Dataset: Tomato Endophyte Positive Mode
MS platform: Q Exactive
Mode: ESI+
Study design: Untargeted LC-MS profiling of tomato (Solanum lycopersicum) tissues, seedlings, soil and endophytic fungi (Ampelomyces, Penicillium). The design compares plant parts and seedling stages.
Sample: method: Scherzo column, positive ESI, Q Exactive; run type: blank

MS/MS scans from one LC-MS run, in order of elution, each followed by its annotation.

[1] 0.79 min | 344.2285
70.0655 (51), 72.0812 (5), 81.0701 (13, C6H9+), 84.0446 (3), 84.0809 (18), 86.0967 (20), 89.0599 (100, C4H9O2+), 96.9954 (3), 98.0606 (3), 99.0441 (3), 102.0915 (5), 112.1125 (15), 123.1169 (11, C9H15+), 129.1028 (3), 129.1390 (3), 133.0861 (77, C6H13O3+), 143.0947 (3), 145.0499 (9, C6H9O4+ (loss of C8H25NO4)), 169.1093 (6), 177.1123 (21, C8H17O4+ (loss of C6H17NO4)), 198.1859 (3), 202.1085 (14), 214.1303 (3), 221.1386 (3), 229.1559 (4), 239.1499 (4), 283.1755 (4, C12H27O7+ (loss of C2H7NO)), 327.2017 (39, C14H31O8+ (loss of NH3))
-> Composition C14H34NO8+; not identified further. Class: Organooxygen compounds. (p = 1.00)

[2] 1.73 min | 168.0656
70.0656 (5, C4H8N+ (loss of C4H2O3)), 80.0498 (4), 81.0338 (4), 84.0446 (8, C4H6NO+ (loss of C4H4O2)), 84.9599 (25), 85.9632 (4), 96.0445 (7, C5H6NO+ (loss of C3H4O2)), 98.0602 (28, C5H8NO+ (loss of C3H2O2)), 102.9704 (9), 103.9563 (3), 108.0446 (10, C6H6NO+ (loss of C2H4O2)), 109.0287 (4, C6H5O2+ (loss of C2H5NO)), 117.9597 (4), 120.9810 (7), 121.9844 (3), 122.0605 (5, C7H8NO+ (loss of CH2O2)), 123.0443 (3), 124.0396 (5, C6H6NO2+ (loss of C2H4O)), 126.0551 (100, C6H8NO2+ (loss of C2H2O)), 126.9723 (4), 127.0392 (3), 138.0552 (6, C7H8NO2+ (loss of CH2O)), 140.0707 (6, C7H10NO2+ (loss of CO)), 140.9516 (3), 144.9830 (5), 150.0554 (4, C8H8NO2+ (loss of H2O)), 150.0917 (3), 168.0656 (24, precursor)
-> Composition C8H10NO3+; not identified further. (p = 0.99)

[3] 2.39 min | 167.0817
72.9375 (5), 79.0546 (6, C6H7+ (loss of C2H4N2O2)), 83.0607 (64, C4H7N2+ (loss of C4H4O2)), 84.0447 (33, C4H6NO+ (loss of C4H5NO)), 84.9600 (16), 90.9479 (5), 93.0701 (7, C7H9+ (loss of CH2N2O2)), 95.0493 (5, C6H7O+ (loss of C2H4N2O)), 97.0647 (4, C6H9O+ (loss of C2H2N2O)), 102.9704 (6), 107.0606 (27, C6H7N2+ (loss of C2H4O2)), 107.0860 (10), 109.0649 (4), 111.0635 (5), 115.9700 (5), 116.9664 (14), 120.9810 (6), 121.0646 (9), 121.1018 (10), 125.0712 (100, C6H9N2O+ (loss of C2H2O)), 126.0552 (18, C6H8NO2+ (loss of C2H3N)), 139.9827 (8), 143.9666 (5), 149.0458 (4), 149.0706 (9, C8H9N2O+ (loss of H2O)), 149.0963 (6), 149.9613 (5), 167.0820 (68, precursor)
-> Composition C8H11N2O2+; not identified further. (p = 0.99)

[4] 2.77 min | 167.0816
79.0547 (5, C6H7+ (loss of C2H4N2O2)), 81.0701 (4, C6H9+ (loss of C2H2N2O2)), 83.0607 (59, C4H7N2+ (loss of C4H4O2)), 84.0447 (26, C4H6NO+ (loss of C4H5NO)), 84.9600 (7), 90.9478 (5), 93.0700 (9, C7H9+ (loss of CH2N2O2)), 95.0494 (6, C6H7O+ (loss of C2H4N2O)), 96.0526 (3), 98.0604 (2), 107.0606 (26, C6H7N2+ (loss of C2H4O2)), 107.0857 (8), 108.0446 (5, C6H6NO+ (loss of C2H5NO)), 115.9704 (5), 116.9661 (12), 121.0652 (12), 121.0754 (3), 121.1017 (9), 125.0712 (100, C6H9N2O+ (loss of C2H2O)), 126.0552 (15, C6H8NO2+ (loss of C2H3N)), 139.0757 (5), 139.0868 (4), 139.9822 (10), 149.0601 (5), 149.0716 (9, C8H9N2O+ (loss of H2O)), 149.0967 (4), 149.9619 (4), 167.0821 (58, precursor)
-> Composition C8H11N2O2+; not identified further. (p = 1.00).
Chance of each structure for C8H10N2O2 [M+H]+: N-(5-acetyl-1H-pyrrol-3-yl)acetamide, CC(=O)Nc1c[nH]c(C(C)=O)c1, p=0.11 | none of these, p=0.89

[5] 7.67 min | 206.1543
91.0544 (11, C7H7+ (loss of C6H13NO)), 105.0702 (6, C8H9+ (loss of C5H11NO)), 117.0702 (10, C9H9+ (loss of C4H11NO)), 119.0859 (46, C9H11+ (loss of C4H9NO)), 129.0704 (3), 147.0808 (100, C10H11O+ (loss of C3H9N)), 183.0066 (3), 206.1544 (61, precursor)
-> Composition C13H20NO+; not identified further. (p = 1.00).
Chance of each structure: CC(=O)c1ccc(CC[N+](C)(C)C)cc1 as [M]+ (in silico), p=0.13 | CCCNC1CCc2c(O)cccc2C1 as [M+H]+, p=0.13 | none of these, p=0.74
